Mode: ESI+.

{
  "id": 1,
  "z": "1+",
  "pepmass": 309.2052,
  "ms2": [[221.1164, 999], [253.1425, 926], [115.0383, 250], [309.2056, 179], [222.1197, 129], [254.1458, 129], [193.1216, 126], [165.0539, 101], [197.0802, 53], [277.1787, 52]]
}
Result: C18H29O4+; most likely C18H28O4 as [M+H]+. No structure assigned. Retention time: 569 s.
Annotated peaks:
- 115.0383 = C5H7O3+
- 165.0539 = C9H9O3+
- 193.1216 = C12H17O2+
- 197.0802 = C10H13O4+
- 221.1164 = C13H17O3+ loss of C5H12O
- 253.1425 = C14H21O4+ loss of C4H8
- 277.1787 = C17H25O3+ loss of CH4O
- 309.2056 = C18H29O4+ precursor

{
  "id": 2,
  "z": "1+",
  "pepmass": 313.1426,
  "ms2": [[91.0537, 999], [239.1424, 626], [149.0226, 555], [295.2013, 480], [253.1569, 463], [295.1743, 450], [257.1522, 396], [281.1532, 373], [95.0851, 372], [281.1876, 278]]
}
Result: Composition C19H21O4+; not identified further. Retention time: 587 s.
Annotated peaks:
- 91.0537 = C7H7+
- 95.0851 = C7H11+
- 149.0226 = C8H5O3+
- 239.1424 = C17H19O+ loss of C2H2O3
- 257.1522 = C17H21O2+ loss of C2O2

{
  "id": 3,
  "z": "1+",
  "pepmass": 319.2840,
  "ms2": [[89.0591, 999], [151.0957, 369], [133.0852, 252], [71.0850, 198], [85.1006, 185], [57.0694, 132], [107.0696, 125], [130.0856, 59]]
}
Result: [M+H]+, C18H38O4, CCCCCCCCCCCCOCCOCCOCCO, Triethylene Glycol Monododecyl Ether [level 2] Chain, branch and double-bond positions are not determined. Retention time: 617 s.
Annotated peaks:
- 57.0694 = C4H9+
- 71.0850 = C5H11+
- 85.1006 = C6H13+
- 107.0696 = C4H11O3+
- 151.0957 = C6H15O4+

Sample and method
Source given for the study: environmental samples
Mass spectrometer: LTQ Orbitrap Elite
Study design: Marine dissolved organic matter was collected from a pier over a diel cycle in 2022 and profiled by non-targeted LC-MS/MS in positive mode.
Method: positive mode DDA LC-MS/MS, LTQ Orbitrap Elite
Extract: PPL solid-phase extraction
Setting: coastal pier, diel sampling
Material: seawater dissolved organic matter
Dataset: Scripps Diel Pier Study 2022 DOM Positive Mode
